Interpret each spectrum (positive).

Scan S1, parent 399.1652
m/z 167.0603: 16 C11H7N2+
m/z 185.0710: 29 C11H9N2O+
m/z 195.0556: 12 C12H7N2O+
m/z 213.0649: 20 C12H9N2O2+
m/z 248.1168: 15 C16H14N3+
m/z 266.1285: 100 C16H16N3O+
m/z 267.1310: 18
Call: Ion C20H23N4O5+, likely [M+H]+ of C20H22N4O5; structure open. Observed at 4.9 min.
Chance of each structure for C20H22N4O5 [M+H]+: 20% CC(C)C(NC(=O)c1cc2c(cn1)[nH]c1ccccc12)C(=O)NC(CO)C(=O)O (in silico); 80% something else

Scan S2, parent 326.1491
m/z 86.0949: 8 C5H12N+
m/z 112.0858: 7 C5H10N3+
m/z 140.0505: 7 C10H6N+
m/z 155.0931: 7
m/z 167.0598: 68 C11H7N2+
m/z 168.0663: 8 C8H10NO3+
m/z 185.0710: 100 C11H9N2O+
m/z 186.0724: 17
m/z 188.0713: 9 C11H10NO2+
m/z 195.0557: 27 C12H7N2O+
m/z 202.0566: 8
m/z 213.0658: 30 C12H9N2O2+
m/z 233.1046: 7
m/z 255.0885: 6
m/z 280.1469: 8 C17H18N3O+ loss of CH2O2
m/z 282.1025: 8
m/z 297.1402: 6
m/z 310.0981: 11
Call: Ion C18H20N3O3+, likely [M+H]+ of C18H19N3O3; structure open. Observed at 5.0 min.
Chance of each structure for C18H19N3O3 [M+H]+: 19% CCC(C)C(NC(=O)c1cc2c(cn1)[nH]c1ccccc12)C(=O)O; 19% CC(C)CC(NC(=O)c1cc2c(cn1)[nH]c1ccccc12)C(=O)O; 62% something else

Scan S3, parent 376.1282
m/z 167.0605: 80 C11H7N2+
m/z 168.0629: 15
m/z 185.0703: 100 C11H9N2O+
m/z 186.0739: 15
m/z 194.0708: 5 C12H8N3+
m/z 195.0539: 21 C12H7N2O+
m/z 213.0655: 38 C12H9N2O2+
m/z 223.0726: 9 C10H11N2O4+
m/z 224.0781: 6
m/z 312.1110: 13
m/z 313.1098: 5
m/z 330.1227: 62 C20H16N3O2+ loss of CH2O2
m/z 331.1252: 13
m/z 376.1260: 13 C21H18N3O4+ (precursor)
Call: Ion C21H18N3O4+, likely [M+H]+ of C21H17N3O4; structure open. Observed at 5.2 min.
Chance of each structure for C21H17N3O4 [M+H]+: 17% O=C(NC(Cc1ccc(O)cc1)C(=O)O)c1cc2c(cn1)[nH]c1ccccc12; 16% O=C(NC(Cc1ccc(O)cc1)C(=O)O)c1nccc2c1[nH]c1ccccc12 (in silico); 67% something else

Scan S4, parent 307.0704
m/z 130.0657: 5
m/z 155.0601: 9 C10H7N2+
m/z 183.0551: 7 C11H7N2O+
m/z 205.0760: 100 C14H9N2+
m/z 206.0774: 27
m/z 211.0491: 8 C12H7N2O2+ loss of C5H4O2
m/z 233.0703: 52 C15H9N2O+ loss of C2H2O3
m/z 234.0742: 9
m/z 261.0646: 69 C16H9N2O2+ loss of CH2O2
m/z 262.0687: 17
m/z 263.0794: 4 C16H11N2O2+ loss of CO2
m/z 279.0758: 69 C16H11N2O3+ loss of CO
m/z 280.0793: 18
m/z 289.0588: 6 C17H9N2O3+ loss of H2O
m/z 307.0676: 8
Call: Ion C17H11N2O4+, likely [M+H]+ of C17H10N2O4; structure open. Class: Harmala alkaloids. Observed at 5.2 min.
Chance of each structure for C17H10N2O4 [M+H]+: 14% O=C(O)c1cc2c([nH]c3ccccc32)c(C(=O)c2ccco2)n1 (in silico); 3% O=Cc1ccc(-c2nc(C(=O)O)cc3c2[nH]c2ccccc23)o1 (in silico); 83% something else

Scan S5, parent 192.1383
m/z 89.9475: 5
m/z 91.0546: 49 C7H7+
m/z 92.0576: 22
m/z 102.9975: 5
m/z 107.0491: 11 C7H7O+ loss of C5H11N
m/z 108.0804: 5 C7H10N+ loss of C5H8O
m/z 109.0647: 8 C7H9O+ loss of C5H9N
m/z 109.9309: 5
m/z 118.0666: 7 C8H8N+ loss of C4H10O
m/z 119.0497: 100 C8H7O+ loss of C4H11N
m/z 120.0536: 19
m/z 122.1004: 5
m/z 123.9856: 5
m/z 129.0720: 5
m/z 135.0438: 14
m/z 149.0051: 5
m/z 150.0898: 8 C9H12NO+ loss of C3H6
m/z 192.1376: 10 C12H18NO+ (precursor)
Call: The ion is C12H18NO+. Class: Benzene and substituted derivatives. Observed at 5.3 min.

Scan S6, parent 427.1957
m/z 167.0600: 19 C11H7N2+
m/z 185.0705: 14 C11H9N2O+
m/z 195.0546: 9 C12H7N2O+
m/z 212.0813: 14 C12H10N3O+
m/z 213.0659: 21 C12H9N2O2+
m/z 224.0770: 4
m/z 252.0759: 4 C14H10N3O2+
m/z 262.1346: 6 C17H16N3+
m/z 280.1434: 100 C17H18N3O+
m/z 281.1464: 19
m/z 308.1354: 6
Call: Ion C22H27N4O5+, likely [M+H]+ of C22H26N4O5; structure open. Class: Carboxylic acids and derivatives. Observed at 5.4 min.
Chance of each structure for C22H26N4O5 [M+H]+: 30% CC(C)CC(NC(=O)c1cc2c(cn1)[nH]c1ccccc12)C(=O)NC(C(=O)O)C(C)O; 29% CCC(C)C(NC(=O)c1cc2c(cn1)[nH]c1ccccc12)C(=O)NC(C(=O)O)C(C)O; 41% something else

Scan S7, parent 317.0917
m/z 216.0768: 5
m/z 242.0823: 8
m/z 243.0911: 43 C17H11N2+ loss of C2H2O3
m/z 244.0918: 8
m/z 253.0735: 4
m/z 271.0865: 100 C18H11N2O+ loss of CH2O2
m/z 272.0891: 25
m/z 289.0953: 60 C18H13N2O2+ loss of CO
m/z 290.0978: 9
m/z 299.0796: 5 C19H11N2O2+ loss of H2O
m/z 317.0912: 4 C19H13N2O3+ (precursor)
Call: Ion C19H13N2O3+, likely [M+H]+ of C19H12N2O3; structure open. Observed at 5.8 min.
Chance of each structure for C19H12N2O3 [M+H]+: 16% 1-benzoyl-9H-pyrido[3,4-b]indole-3-carboxylic acid, O=C(O)c1cc2c([nH]c3ccccc32)c(C(=O)c2ccccc2)n1; 84% something else

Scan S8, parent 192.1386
m/z 89.0393: 7 C7H5+
m/z 91.0546: 59 C7H7+
m/z 93.0697: 8 C7H9+ loss of C5H9NO
m/z 105.0736: 9
m/z 107.0508: 13 C7H7O+ loss of C5H11N
m/z 107.0726: 8
m/z 108.0550: 6
m/z 109.0656: 7 C7H9O+ loss of C5H9N
m/z 110.9733: 7
m/z 119.0498: 100 C8H7O+ loss of C4H11N
m/z 120.0523: 10
m/z 121.0594: 7
m/z 131.0533: 8
m/z 134.0932: 7
m/z 135.0450: 29
m/z 139.0964: 7
m/z 152.0658: 8
m/z 192.1357: 11
Call: The ion is C12H18NO+. Class: Benzene and substituted derivatives. Observed at 5.9 min.

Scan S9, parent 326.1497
m/z 140.0501: 5 C10H6N+
m/z 167.0606: 98 C11H7N2+
m/z 168.0632: 11
m/z 185.0714: 100 C11H9N2O+
m/z 186.0739: 9
m/z 194.0715: 5 C12H8N3+
m/z 195.0554: 19 C12H7N2O+
m/z 212.0820: 10 C12H10N3O+
m/z 213.0658: 31 C12H9N2O2+
m/z 214.0687: 4
m/z 262.1331: 7 C17H16N3+ loss of CH2O2 + H2O
m/z 280.1440: 63 C17H18N3O+ loss of CH2O2
m/z 281.1469: 10
Call: Ion C18H20N3O3+, likely [M+H]+ of C18H19N3O3; structure open. Observed at 6.0 min.
Chance of each structure for C18H19N3O3 [M+H]+: 12% CCC(C)C(NC(=O)c1cc2c(cn1)[nH]c1ccccc12)C(=O)O; 9% CCC(C)C(NC(=O)c1nccc2c1[nH]c1ccccc12)C(=O)O (in silico); 5% CC(C)CC(NC(=O)c1cc2c(cn1)[nH]c1ccccc12)C(=O)O; 74% something else

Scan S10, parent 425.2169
m/z 167.0595: 22 C11H7N2+
m/z 168.0639: 5
m/z 181.0776: 7 C12H9N2+
m/z 185.0693: 36 C11H9N2O+
m/z 186.0741: 6
m/z 195.0540: 18 C12H7N2O+
m/z 196.0569: 5
m/z 212.0809: 18 C12H10N3O+
m/z 213.0662: 24 C12H9N2O2+
m/z 214.0666: 7
m/z 248.1172: 14 C16H14N3+
m/z 262.1334: 10 C17H16N3+
m/z 266.1280: 95 C16H16N3O+
m/z 267.1310: 31
m/z 280.1432: 100 C17H18N3O+
m/z 281.1470: 20
m/z 294.1247: 7
m/z 308.1378: 6 C18H18N3O2+
Call: Ion C23H29N4O4+, likely [M+H]+ of C23H28N4O4; structure open. Class: Carboxylic acids and derivatives. Observed at 6.1 min.
Chance of each structure for C23H28N4O4 [M+H]+: 22% CC(C)CC(NC(=O)c1cc2c(cn1)[nH]c1ccccc12)C(=O)NC(C(=O)O)C(C)C; 19% CCC(C)C(NC(=O)c1cc2c(cn1)[nH]c1ccccc12)C(=O)NC(C(=O)O)C(C)C; 59% something else

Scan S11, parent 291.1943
m/z 109.1026: 4 C8H13+
m/z 159.1183: 4 C12H15+
m/z 161.0946: 4 C11H13O+
m/z 203.1072: 6 C13H15O2+ loss of C5H12O
m/z 233.1533: 20 C15H21O2+ loss of C3H6O
m/z 234.1544: 7
m/z 249.1843: 100 C16H25O2+ loss of C2H2O
m/z 250.1891: 15
Call: The ion is C18H27O3+. Observed at 6.4 min.
Chance of each structure: 8% COC(=O)CC(O)c1cc(C(C)(C)C)c(O)c(C(C)(C)C)c1 as [M+H-H2O]+; 5% 1-(3,5-ditert-butyl-4-hydroxyphenyl)butane-1,3-dione, CC(=O)CC(=O)c1cc(C(C)(C)C)c(O)c(C(C)(C)C)c1 as [M+H]+; 87% something else

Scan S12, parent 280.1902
m/z 110.0629: 5
m/z 150.0909: 11 C9H12NO+
m/z 152.1062: 7 C9H14NO+
m/z 194.0841: 5
m/z 195.0882: 13
m/z 224.1275: 100 C12H18NO3+ loss of C4H8
m/z 225.1298: 12
m/z 280.1914: 38 C16H26NO3+ (precursor)
Call: Ion C16H26NO3+, likely [M+H]+ of C16H25NO3; structure open. Observed at 6.6 min.

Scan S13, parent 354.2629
m/z 109.1021: 21 C8H13+
m/z 136.1115: 20 C9H14N+
m/z 137.0954: 13 C9H13O+
m/z 154.1231: 9 C9H16NO+
m/z 164.1066: 17 C10H14NO+
m/z 165.0918: 17 C10H13O2+
m/z 178.1246: 15 C11H16NO+
m/z 182.1179: 100 C10H16NO2+
m/z 183.1154: 13 C14H15+
m/z 196.1325: 12 C11H18NO2+
m/z 200.1278: 86 C10H18NO3+
m/z 201.1333: 9
m/z 206.1188: 7
m/z 224.1281: 12 C12H18NO3+
m/z 243.1406: 7
m/z 294.2414: 12 C18H32NO2+ loss of C2H4O2
m/z 312.2492: 29
m/z 313.2551: 8
Call: The ion is C20H36NO4+. Observed at 6.7 min.

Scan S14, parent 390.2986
m/z 84.0817: 6
m/z 95.0846: 4 C7H11+
m/z 103.0542: 6 C8H7+
m/z 109.1003: 6 C8H13+
m/z 120.0809: 100 C8H10N+
m/z 121.0828: 14
m/z 131.0470: 8
m/z 149.0583: 10 C9H9O2+
m/z 149.1346: 5
m/z 163.0802: 5
m/z 166.0875: 33 C9H12NO2+
m/z 167.0863: 6 C13H11+
m/z 169.0172: 4
m/z 170.9791: 5
m/z 259.1692: 4
m/z 297.0800: 5
m/z 299.0602: 5
m/z 341.2874: 4
Call: Level 3: C24H39NO3 | [M+H]+ | Phe-C15:0 or isomer | CCCCCCCCCCCCCCC(=O)NC(Cc1ccccc1)C(=O)O Branching and double-bond position are not determined by this spectrum. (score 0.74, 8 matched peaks). Observed at 8.1 min.

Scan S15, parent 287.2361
m/z 85.0652: 13 C5H9O+
m/z 105.0701: 19 C8H9+
m/z 107.0845: 22 C8H11+
m/z 109.0646: 13 C7H9O+
m/z 115.0547: 13 C9H7+
m/z 121.0998: 24 C9H13+
m/z 133.1008: 27 C10H13+
m/z 135.0810: 59 C9H11O+
m/z 142.0756: 13
m/z 145.1007: 15 C11H13+
m/z 147.1158: 26 C11H15+
m/z 151.1097: 14
m/z 159.1164: 15 C12H15+
m/z 161.1312: 13 C12H17+
m/z 185.1303: 13
m/z 187.1461: 15 C14H19+
m/z 285.2217: 17
m/z 287.2366: 100 C20H31O+ (precursor)
Call: The ion is C20H31O+. Observed at 8.2 min.

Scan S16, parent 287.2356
m/z 95.0852: 34 C7H11+
m/z 105.0698: 28 C8H9+
m/z 107.0841: 22 C8H11+
m/z 121.1014: 22 C9H13+
m/z 133.0992: 20
m/z 135.0806: 27 C9H11O+
m/z 135.1185: 20 C10H15+
m/z 145.1019: 20 C11H13+
m/z 147.1149: 29
m/z 159.1204: 26
m/z 163.1454: 23
m/z 185.1322: 23 C14H17+
m/z 187.1469: 18 C14H19+
m/z 201.1631: 30 C15H21+ loss of C5H10O
m/z 213.1666: 19
m/z 269.2255: 18 C20H29+ loss of H2O
m/z 285.2203: 18
m/z 287.2351: 100 C20H31O+ (precursor)
Call: The ion is C20H31O+. Observed at 8.6 min.

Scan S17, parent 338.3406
m/z 93.0690: 67 C7H9+
m/z 95.0857: 67 C7H11+
m/z 97.0647: 54 C6H9O+
m/z 97.1008: 83 C7H13+
m/z 100.0762: 71 C5H10NO+
m/z 107.0851: 82 C8H11+
m/z 109.1007: 54 C8H13+
m/z 111.0808: 61 C7H11O+
m/z 111.1159: 56 C8H15+
m/z 114.0903: 42 C6H12NO+
m/z 121.1003: 97 C9H13+
m/z 125.0946: 39 C8H13O+
m/z 135.1165: 71 C10H15+
m/z 149.1320: 52 C11H17+
m/z 296.3289: 43
m/z 303.3026: 51 C22H39+ loss of H2O + NH3
m/z 321.3119: 44 C22H41O+ loss of NH3
m/z 338.3398: 100 C22H44NO+ (precursor)
Call: Tentative: FA 22:1 amide (C22H43NO, [M+H]+). Double-bond position and branching are not determined. (fatty acid amide). Observed at 9.5 min.

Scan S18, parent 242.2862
m/z 100.1137: 37 C6H14N+
m/z 128.1456: 9
m/z 130.1607: 18 C8H20N+
m/z 142.1607: 100 C9H20N+
m/z 143.1655: 12
m/z 184.2067: 27 C12H26N+ loss of C4H10
m/z 186.2221: 36 C12H28N+ loss of C4H8
m/z 187.2263: 14
m/z 199.2276: 5
m/z 242.2863: 73 C16H36N+ (precursor)
Call: Best structure, with high confidence: Tetrabutylammonium, CCCC[N+](CCCC)(CCCC)CCCC (C16H36N, [M]+). Class: Organonitrogen compounds. Observed at 14.0 min.
Chance of each structure for C16H36N [M]+: 94% Tetrabutylammonium, CCCC[N+](CCCC)(CCCC)CCCC; 6% something else

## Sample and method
Source given for the study: environmental samples
Instrument: maXis
Preparation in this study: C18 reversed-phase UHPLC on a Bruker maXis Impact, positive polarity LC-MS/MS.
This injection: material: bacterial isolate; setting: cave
Data set: Cave Bacteria Metabolic Profiling
Tags: Cave Bacteria
Repository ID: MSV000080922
